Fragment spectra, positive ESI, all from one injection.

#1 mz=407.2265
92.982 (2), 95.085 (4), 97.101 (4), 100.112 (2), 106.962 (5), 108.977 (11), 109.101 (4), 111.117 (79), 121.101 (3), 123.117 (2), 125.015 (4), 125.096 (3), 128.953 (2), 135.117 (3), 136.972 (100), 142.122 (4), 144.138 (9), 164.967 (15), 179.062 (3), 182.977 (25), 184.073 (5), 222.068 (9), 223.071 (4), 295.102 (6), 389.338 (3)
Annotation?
Ion C20H39O4S2+, likely [M+H]+ of C20H38O4S2; structure open. (p = 0.94). Observed at 30.1 min.
Fragment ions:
  95.085 C7H11+
  106.962 C2H3OS2+
  108.977 C2H5OS2+
  111.117 C8H15+
  136.972 C3H5O2S2+
  164.967 C4H5O3S2+
  182.977 C4H7O4S2+
  295.102 C12H23O4S2+
Chance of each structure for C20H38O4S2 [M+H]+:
  CCCCC(CC)COC(=O)CSSCC(=O)OCC(CC)CCCC 0.26
  CC(C)CCCCCOC(=O)CSSCC(=O)OCCCCCC(C)C 0.12
  octyl 2-[(2-octoxy-2-oxoethyl)disulfanyl]acetate, CCCCCCCCOC(=O)CSSCC(=O)OCCCCCCCC 0.06
  not listed 0.56

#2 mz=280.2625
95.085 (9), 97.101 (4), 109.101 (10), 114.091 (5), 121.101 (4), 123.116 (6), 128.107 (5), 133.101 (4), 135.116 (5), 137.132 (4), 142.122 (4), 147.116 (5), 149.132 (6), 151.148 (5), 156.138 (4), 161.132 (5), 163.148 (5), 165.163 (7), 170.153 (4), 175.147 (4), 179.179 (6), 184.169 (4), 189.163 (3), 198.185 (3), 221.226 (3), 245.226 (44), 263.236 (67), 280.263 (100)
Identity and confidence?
The ion is C18H34NO+. Class: Fatty Acyls. (p = 1.00). Observed at 30.3 min.
Fragment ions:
  95.085 C7H11+
  97.101 C7H13+
  109.101 C8H13+
  114.091 C6H12NO+
  121.101 C9H13+
  123.116 C9H15+
  128.107 C7H14NO+
  133.101 C10H13+
  135.116 C10H15+
  137.132 C10H17+
  142.122 C8H16NO+
  147.116 C11H15+
  149.132 C11H17+
  151.148 C11H19+
  156.138 C9H18NO+
  163.148 C12H19+
  165.163 C12H21+
  170.153 C10H20NO+
  179.179 C13H23+
  184.169 C11H22NO+
  198.185 C12H24NO+
  245.226 C18H29+
  263.236 C18H31O+
  280.263 C18H34NO+ precursor

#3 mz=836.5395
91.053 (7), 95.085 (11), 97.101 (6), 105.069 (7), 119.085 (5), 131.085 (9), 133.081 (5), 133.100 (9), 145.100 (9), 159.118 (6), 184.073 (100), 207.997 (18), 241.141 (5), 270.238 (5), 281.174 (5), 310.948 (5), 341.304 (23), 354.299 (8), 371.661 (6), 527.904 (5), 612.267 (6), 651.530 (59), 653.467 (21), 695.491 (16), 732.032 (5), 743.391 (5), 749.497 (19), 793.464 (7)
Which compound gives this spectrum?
PS 40:6, C46H78NO10P, [M+H]+; phosphatidylserine by its class-specific fragments. Observed at 30.4 min.
Fragment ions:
  91.053 C7H7+
  95.085 C7H11+
  97.101 C7H13+
  105.069 C8H9+
  119.085 C9H11+
  131.085 C10H11+
  133.100 C10H13+
  145.100 C11H13+
  281.174 C16H25O4+
  341.304 C21H41O3+
  354.299 C21H40NO3+
  653.467 C41H66O4P+

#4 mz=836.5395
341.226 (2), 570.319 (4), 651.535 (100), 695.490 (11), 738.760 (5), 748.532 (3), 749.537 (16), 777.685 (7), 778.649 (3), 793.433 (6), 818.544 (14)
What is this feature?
Fragments are those of a phosphatidylserine. Mass fits PS 40:6, C46H78NO10P, as [M+H]+. Only the total of carbons and double bonds is known. Observed at 30.5 min.
Fragment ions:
  651.535 C43H71O4+
  749.537 C43H76NO7P+•

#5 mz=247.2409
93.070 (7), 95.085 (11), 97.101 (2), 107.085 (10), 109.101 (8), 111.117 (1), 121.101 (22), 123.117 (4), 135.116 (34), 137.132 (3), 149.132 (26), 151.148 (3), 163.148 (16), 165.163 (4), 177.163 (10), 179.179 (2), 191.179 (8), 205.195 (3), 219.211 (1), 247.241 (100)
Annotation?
The ion is C18H31+. (p = 1.00). Observed at 30.5 min.
Fragment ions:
  93.070 C7H9+
  95.085 C7H11+
  97.101 C7H13+
  107.085 C8H11+
  109.101 C8H13+
  121.101 C9H13+
  123.117 C9H15+
  135.116 C10H15+
  137.132 C10H17+
  149.132 C11H17+
  151.148 C11H19+
  163.148 C12H19+
  165.163 C12H21+
  177.163 C13H21+
  179.179 C13H23+
  191.179 C14H23+
  205.195 C15H25+
  247.241 C18H31+ precursor

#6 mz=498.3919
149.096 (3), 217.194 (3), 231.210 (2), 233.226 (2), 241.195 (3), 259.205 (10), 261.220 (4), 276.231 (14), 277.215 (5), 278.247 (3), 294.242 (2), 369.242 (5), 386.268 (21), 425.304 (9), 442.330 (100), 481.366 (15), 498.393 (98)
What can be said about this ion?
The ion is C32H52NO3+. (p = 0.94). Observed at 30.5 min.
Fragment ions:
  259.205 C18H27O+
  261.220 C18H29O+
  276.231 C18H30NO+
  277.215 C18H29O2+
  369.242 C24H33O3+
  386.268 C24H36NO3+
  425.304 C28H41O3+
  442.330 C28H44NO3+
  481.366 C32H49O3+
  498.393 C32H52NO3+ precursor

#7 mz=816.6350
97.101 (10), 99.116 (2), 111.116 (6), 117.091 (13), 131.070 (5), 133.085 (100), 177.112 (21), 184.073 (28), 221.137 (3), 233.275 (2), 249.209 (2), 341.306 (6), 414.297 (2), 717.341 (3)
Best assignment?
Ion C42H90NO13+, likely [M+NH4]+ of C42H86O13; structure open. Class: Organooxygen compounds. (p = 0.91). Observed at 30.7 min.
Fragment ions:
  97.101 C7H13+
  111.116 C8H15+
  117.091 C6H13O2+
  131.070 C6H11O3+
  133.085 C6H13O3+
  177.112 C8H17O4+
  184.073 C9H12O4+•
Chance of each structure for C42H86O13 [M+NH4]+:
  CCCCCCCCCCCCCCCCCCOCCOCCOCCOCCOCCOCCOCCOCCOCCOCCOCCOCCO 0.49
  not listed 0.51

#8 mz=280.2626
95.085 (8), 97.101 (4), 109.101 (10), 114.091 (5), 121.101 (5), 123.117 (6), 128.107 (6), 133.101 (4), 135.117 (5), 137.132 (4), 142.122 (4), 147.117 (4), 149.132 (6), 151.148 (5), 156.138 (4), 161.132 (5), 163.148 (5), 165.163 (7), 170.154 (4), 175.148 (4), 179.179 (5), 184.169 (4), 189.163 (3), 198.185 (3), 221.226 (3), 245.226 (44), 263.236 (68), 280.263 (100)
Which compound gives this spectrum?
The ion is C18H34NO+. Class: Fatty Acyls. (p = 1.00). Observed at 31.4 min.
Fragment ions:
  95.085 C7H11+
  97.101 C7H13+
  109.101 C8H13+
  114.091 C6H12NO+
  121.101 C9H13+
  123.117 C9H15+
  128.107 C7H14NO+
  133.101 C10H13+
  135.117 C10H15+
  137.132 C10H17+
  142.122 C8H16NO+
  147.117 C11H15+
  149.132 C11H17+
  151.148 C11H19+
  156.138 C9H18NO+
  163.148 C12H19+
  165.163 C12H21+
  170.154 C10H20NO+
  179.179 C13H23+
  184.169 C11H22NO+
  198.185 C12H24NO+
  221.226 C16H29+
  245.226 C18H29+
  263.236 C18H31O+
  280.263 C18H34NO+ precursor

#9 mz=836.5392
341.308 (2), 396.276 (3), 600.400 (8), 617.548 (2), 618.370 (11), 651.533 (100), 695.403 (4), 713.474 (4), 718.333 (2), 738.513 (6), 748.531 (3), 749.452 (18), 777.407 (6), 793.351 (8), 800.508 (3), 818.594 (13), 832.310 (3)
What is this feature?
PS 40:6, C46H78NO10P, [M+H]+; phosphatidylserine by its class-specific fragments. Only the total of carbons and double bonds is known. Observed at 31.5 min.
Fragment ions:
  600.400 C32H59NO7P+

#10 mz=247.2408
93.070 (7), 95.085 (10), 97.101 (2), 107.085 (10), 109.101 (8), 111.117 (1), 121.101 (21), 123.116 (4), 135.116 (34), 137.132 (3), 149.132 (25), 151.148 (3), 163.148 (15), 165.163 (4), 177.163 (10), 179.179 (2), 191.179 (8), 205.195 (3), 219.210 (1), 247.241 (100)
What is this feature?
The ion is C18H31+. (p = 1.00). Observed at 31.5 min.
Fragment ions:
  93.070 C7H9+
  95.085 C7H11+
  97.101 C7H13+
  107.085 C8H11+
  109.101 C8H13+
  121.101 C9H13+
  123.116 C9H15+
  135.116 C10H15+
  137.132 C10H17+
  149.132 C11H17+
  151.148 C11H19+
  163.148 C12H19+
  165.163 C12H21+
  177.163 C13H21+
  179.179 C13H23+
  191.179 C14H23+
  205.195 C15H25+
  247.241 C18H31+ precursor

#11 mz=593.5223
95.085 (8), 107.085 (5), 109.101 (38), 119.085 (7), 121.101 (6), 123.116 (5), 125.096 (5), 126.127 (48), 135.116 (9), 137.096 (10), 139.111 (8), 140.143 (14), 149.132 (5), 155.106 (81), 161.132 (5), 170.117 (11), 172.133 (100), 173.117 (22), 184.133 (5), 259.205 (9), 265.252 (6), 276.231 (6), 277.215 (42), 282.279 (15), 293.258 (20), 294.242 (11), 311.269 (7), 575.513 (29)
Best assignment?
Best ion formula, uncertain: C36H69N2O4+. (p = 0.65). Observed at 32.1 min.
Fragment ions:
  95.085 C7H11+
  107.085 C8H11+
  109.101 C8H13+
  119.085 C9H11+
  121.101 C9H13+
  123.116 C9H15+
  125.096 C8H13O+
  126.127 C8H16N+
  135.116 C10H15+
  137.096 C9H13O+
  139.111 C9H15O+
  140.143 C9H18N+
  149.132 C11H17+
  155.106 C9H15O2+
  161.132 C12H17+
  170.117 C9H16NO2+
  172.133 C9H18NO2+
  173.117 C9H17O3+
  184.133 C10H18NO2+
  259.205 C18H27O+
  265.252 C18H33O+
  276.231 C18H30NO+
  277.215 C18H29O2+
  282.279 C18H36NO+
  293.258 C18H33N2O+
  294.242 C18H32NO2+
  311.269 C18H35N2O2+
  575.513 C36H67N2O3+

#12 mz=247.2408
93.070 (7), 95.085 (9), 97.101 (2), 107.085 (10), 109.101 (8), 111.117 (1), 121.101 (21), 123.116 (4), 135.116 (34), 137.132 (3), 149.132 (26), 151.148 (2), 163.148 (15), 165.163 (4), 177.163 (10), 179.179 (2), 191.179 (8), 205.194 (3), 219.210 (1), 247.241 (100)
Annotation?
The ion is C18H31+. (p = 1.00). Observed at 32.5 min.
Fragment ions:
  93.070 C7H9+
  95.085 C7H11+
  97.101 C7H13+
  107.085 C8H11+
  109.101 C8H13+
  121.101 C9H13+
  123.116 C9H15+
  135.116 C10H15+
  137.132 C10H17+
  149.132 C11H17+
  151.148 C11H19+
  163.148 C12H19+
  165.163 C12H21+
  177.163 C13H21+
  179.179 C13H23+
  191.179 C14H23+
  205.194 C15H25+
  247.241 C18H31+ precursor

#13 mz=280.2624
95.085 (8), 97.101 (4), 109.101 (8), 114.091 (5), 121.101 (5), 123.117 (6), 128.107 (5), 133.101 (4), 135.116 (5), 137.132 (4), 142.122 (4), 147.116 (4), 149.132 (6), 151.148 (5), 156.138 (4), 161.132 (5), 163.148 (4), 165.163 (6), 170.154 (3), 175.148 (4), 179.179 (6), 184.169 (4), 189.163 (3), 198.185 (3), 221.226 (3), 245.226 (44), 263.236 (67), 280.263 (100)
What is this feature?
The ion is C18H34NO+. Class: Fatty Acyls. (p = 1.00). Observed at 32.7 min.
Fragment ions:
  95.085 C7H11+
  97.101 C7H13+
  109.101 C8H13+
  114.091 C6H12NO+
  121.101 C9H13+
  123.117 C9H15+
  128.107 C7H14NO+
  133.101 C10H13+
  135.116 C10H15+
  137.132 C10H17+
  142.122 C8H16NO+
  147.116 C11H15+
  149.132 C11H17+
  151.148 C11H19+
  156.138 C9H18NO+
  163.148 C12H19+
  165.163 C12H21+
  170.154 C10H20NO+
  179.179 C13H23+
  184.169 C11H22NO+
  198.185 C12H24NO+
  221.226 C16H29+
  245.226 C18H29+
  263.236 C18H31O+
  280.263 C18H34NO+ precursor

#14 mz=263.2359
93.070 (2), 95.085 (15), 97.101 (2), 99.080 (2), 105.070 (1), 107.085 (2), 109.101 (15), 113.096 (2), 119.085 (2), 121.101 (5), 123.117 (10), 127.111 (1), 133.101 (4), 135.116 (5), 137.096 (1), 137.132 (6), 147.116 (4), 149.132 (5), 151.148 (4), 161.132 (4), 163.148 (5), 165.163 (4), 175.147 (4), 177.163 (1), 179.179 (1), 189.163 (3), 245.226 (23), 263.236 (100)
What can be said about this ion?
The ion is C18H31O+. Class: Fatty Acyls. (p = 1.00). Observed at 33.4 min.
Fragment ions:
  93.070 C7H9+
  95.085 C7H11+
  97.101 C7H13+
  99.080 C6H11O+
  105.070 C8H9+
  107.085 C8H11+
  109.101 C8H13+
  113.096 C7H13O+
  119.085 C9H11+
  121.101 C9H13+
  123.117 C9H15+
  127.111 C8H15O+
  133.101 C10H13+
  135.116 C10H15+
  137.096 C9H13O+
  137.132 C10H17+
  147.116 C11H15+
  149.132 C11H17+
  151.148 C11H19+
  161.132 C12H17+
  163.148 C12H19+
  165.163 C12H21+
  175.147 C13H19+
  177.163 C13H21+
  179.179 C13H23+
  189.163 C14H21+
  245.226 C18H29+
  263.236 C18H31O+ precursor

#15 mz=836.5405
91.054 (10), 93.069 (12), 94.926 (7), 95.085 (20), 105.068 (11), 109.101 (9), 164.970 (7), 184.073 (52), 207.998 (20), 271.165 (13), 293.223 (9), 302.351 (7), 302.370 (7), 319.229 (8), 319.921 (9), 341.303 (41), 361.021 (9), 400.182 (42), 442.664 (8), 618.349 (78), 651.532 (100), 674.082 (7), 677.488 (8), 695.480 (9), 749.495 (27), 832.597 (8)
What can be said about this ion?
PS 40:6, C46H78NO10P, [M+H]+; phosphatidylserine by its class-specific fragments. Observed at 33.6 min.
Fragment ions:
  91.054 C7H7+
  93.069 C7H9+
  95.085 C7H11+
  109.101 C8H13+
  271.165 C11H28O5P+
  293.223 C15H34O3P+
  341.303 C21H41O3+
  618.349 C31H55O10P+•
  677.488 C40H70O6P+
  695.480 C43H68O5P+

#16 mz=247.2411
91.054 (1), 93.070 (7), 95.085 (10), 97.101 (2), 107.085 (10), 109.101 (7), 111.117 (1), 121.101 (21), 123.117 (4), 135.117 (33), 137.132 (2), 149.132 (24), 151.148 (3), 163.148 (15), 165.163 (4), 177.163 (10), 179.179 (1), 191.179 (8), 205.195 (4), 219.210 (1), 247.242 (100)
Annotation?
The ion is C18H31+. (p = 1.00). Observed at 33.6 min.
Fragment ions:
  93.070 C7H9+
  95.085 C7H11+
  97.101 C7H13+
  107.085 C8H11+
  109.101 C8H13+
  121.101 C9H13+
  123.117 C9H15+
  135.117 C10H15+
  137.132 C10H17+
  149.132 C11H17+
  151.148 C11H19+
  163.148 C12H19+
  165.163 C12H21+
  177.163 C13H21+
  179.179 C13H23+
  191.179 C14H23+
  205.195 C15H25+
  247.242 C18H31+ precursor

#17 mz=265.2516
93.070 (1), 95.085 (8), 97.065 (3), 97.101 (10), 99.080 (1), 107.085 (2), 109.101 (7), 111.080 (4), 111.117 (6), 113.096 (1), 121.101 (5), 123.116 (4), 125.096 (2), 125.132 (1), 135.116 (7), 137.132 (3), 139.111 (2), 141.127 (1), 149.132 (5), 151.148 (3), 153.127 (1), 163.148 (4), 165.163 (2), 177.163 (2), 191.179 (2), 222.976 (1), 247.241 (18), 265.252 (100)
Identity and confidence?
The ion is C18H33O+. Class: Fatty Acyls. (p = 1.00). Observed at 33.7 min.
Fragment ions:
  93.070 C7H9+
  95.085 C7H11+
  97.065 C6H9O+
  97.101 C7H13+
  99.080 C6H11O+
  107.085 C8H11+
  109.101 C8H13+
  111.080 C7H11O+
  111.117 C8H15+
  113.096 C7H13O+
  121.101 C9H13+
  123.116 C9H15+
  125.096 C8H13O+
  125.132 C9H17+
  135.116 C10H15+
  137.132 C10H17+
  139.111 C9H15O+
  141.127 C9H17O+
  149.132 C11H17+
  151.148 C11H19+
  153.127 C10H17O+
  163.148 C12H19+
  165.163 C12H21+
  177.163 C13H21+
  191.179 C14H23+
  247.241 C18H31+
  265.252 C18H33O+ precursor

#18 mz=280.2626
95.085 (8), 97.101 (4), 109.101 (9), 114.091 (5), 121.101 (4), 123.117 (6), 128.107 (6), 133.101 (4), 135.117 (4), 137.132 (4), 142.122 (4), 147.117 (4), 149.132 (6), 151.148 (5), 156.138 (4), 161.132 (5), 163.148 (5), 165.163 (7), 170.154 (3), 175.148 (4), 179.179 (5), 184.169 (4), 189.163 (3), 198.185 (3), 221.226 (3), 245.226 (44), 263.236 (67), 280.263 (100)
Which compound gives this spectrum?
The ion is C18H34NO+. Class: Fatty Acyls. (p = 1.00). Observed at 33.8 min.
Fragment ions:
  95.085 C7H11+
  97.101 C7H13+
  109.101 C8H13+
  114.091 C6H12NO+
  121.101 C9H13+
  123.117 C9H15+
  128.107 C7H14NO+
  133.101 C10H13+
  135.117 C10H15+
  137.132 C10H17+
  142.122 C8H16NO+
  147.117 C11H15+
  149.132 C11H17+
  151.148 C11H19+
  156.138 C9H18NO+
  163.148 C12H19+
  165.163 C12H21+
  170.154 C10H20NO+
  179.179 C13H23+
  184.169 C11H22NO+
  198.185 C12H24NO+
  221.226 C16H29+
  245.226 C18H29+
  263.236 C18H31O+
  280.263 C18H34NO+ precursor

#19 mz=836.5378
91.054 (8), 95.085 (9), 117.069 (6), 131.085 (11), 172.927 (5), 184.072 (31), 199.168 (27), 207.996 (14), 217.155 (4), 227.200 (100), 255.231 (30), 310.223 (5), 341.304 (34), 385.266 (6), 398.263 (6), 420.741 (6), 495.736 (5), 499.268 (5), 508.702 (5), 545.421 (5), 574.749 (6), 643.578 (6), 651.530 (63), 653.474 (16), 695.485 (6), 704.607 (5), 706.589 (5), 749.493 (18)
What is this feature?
[M+H]+ of PS 40:6, C46H78NO10P (rule-based lipid annotation). Observed at 34.7 min.
Fragment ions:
  91.054 C7H7+
  95.085 C7H11+
  117.069 C9H9+
  131.085 C10H11+
  199.168 C12H23O2+
  227.200 C14H27O2+
  255.231 C16H31O2+
  310.223 C14H32NO6+
  341.304 C21H41O3+
  499.268 C29H39O7+

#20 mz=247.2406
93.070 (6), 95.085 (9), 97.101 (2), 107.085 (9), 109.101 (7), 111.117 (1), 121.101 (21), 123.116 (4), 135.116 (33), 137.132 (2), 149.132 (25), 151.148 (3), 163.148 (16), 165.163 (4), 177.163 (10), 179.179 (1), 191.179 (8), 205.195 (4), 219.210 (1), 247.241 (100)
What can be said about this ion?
The ion is C18H31+. (p = 1.00). Observed at 34.7 min.
Fragment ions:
  93.070 C7H9+
  95.085 C7H11+
  97.101 C7H13+
  107.085 C8H11+
  109.101 C8H13+
  121.101 C9H13+
  123.116 C9H15+
  135.116 C10H15+
  137.132 C10H17+
  149.132 C11H17+
  151.148 C11H19+
  163.148 C12H19+
  165.163 C12H21+
  177.163 C13H21+
  191.179 C14H23+
  205.195 C15H25+
  247.241 C18H31+ precursor

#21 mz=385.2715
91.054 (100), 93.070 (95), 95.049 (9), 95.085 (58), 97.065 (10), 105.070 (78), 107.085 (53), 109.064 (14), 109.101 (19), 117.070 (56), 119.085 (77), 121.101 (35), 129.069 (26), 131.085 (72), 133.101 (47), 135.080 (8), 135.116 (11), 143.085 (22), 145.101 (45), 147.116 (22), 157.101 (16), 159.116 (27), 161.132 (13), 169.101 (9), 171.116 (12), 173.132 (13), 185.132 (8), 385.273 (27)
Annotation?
The ion is C25H37O3+. (p = 1.00). Observed at 34.7 min.
Fragment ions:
  91.054 C7H7+
  93.070 C7H9+
  95.049 C6H7O+
  95.085 C7H11+
  97.065 C6H9O+
  105.070 C8H9+
  107.085 C8H11+
  109.064 C7H9O+
  109.101 C8H13+
  117.070 C9H9+
  119.085 C9H11+
  121.101 C9H13+
  129.069 C10H9+
  131.085 C10H11+
  133.101 C10H13+
  135.080 C9H11O+
  135.116 C10H15+
  143.085 C11H11+
  145.101 C11H13+
  147.116 C11H15+
  157.101 C12H13+
  159.116 C12H15+
  161.132 C12H17+
  169.101 C13H13+
  171.116 C13H15+
  173.132 C13H17+
  185.132 C14H17+
  385.273 C25H37O3+ precursor

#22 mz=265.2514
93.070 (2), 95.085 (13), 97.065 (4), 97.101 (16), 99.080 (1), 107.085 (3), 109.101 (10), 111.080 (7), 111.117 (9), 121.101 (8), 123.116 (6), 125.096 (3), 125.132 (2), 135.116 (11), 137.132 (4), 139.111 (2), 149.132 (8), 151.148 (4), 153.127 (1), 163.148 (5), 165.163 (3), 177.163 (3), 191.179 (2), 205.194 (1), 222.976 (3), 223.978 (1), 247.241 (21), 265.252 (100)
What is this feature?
The ion is C18H33O+. Class: Fatty Acyls. (p = 1.00). Observed at 34.8 min.
Fragment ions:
  93.070 C7H9+
  95.085 C7H11+
  97.065 C6H9O+
  97.101 C7H13+
  99.080 C6H11O+
  107.085 C8H11+
  109.101 C8H13+
  111.080 C7H11O+
  111.117 C8H15+
  121.101 C9H13+
  123.116 C9H15+
  125.096 C8H13O+
  125.132 C9H17+
  135.116 C10H15+
  137.132 C10H17+
  139.111 C9H15O+
  149.132 C11H17+
  151.148 C11H19+
  153.127 C10H17O+
  163.148 C12H19+
  165.163 C12H21+
  177.163 C13H21+
  191.179 C14H23+
  205.194 C15H25+
  247.241 C18H31+
  265.252 C18H33O+ precursor

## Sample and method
Sample origin: Mus musculus
Instrument: LTQ Orbitrap Velos
Method: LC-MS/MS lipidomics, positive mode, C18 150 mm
Treatment: mock (PBS)
Strain: C57BL/6J
Material: brain cortex
Time: 6 days
Extract: MPLEx chloroform/methanol, lipid phase
Dataset: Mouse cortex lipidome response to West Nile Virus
Keywords: omics, lipidomics, WNV
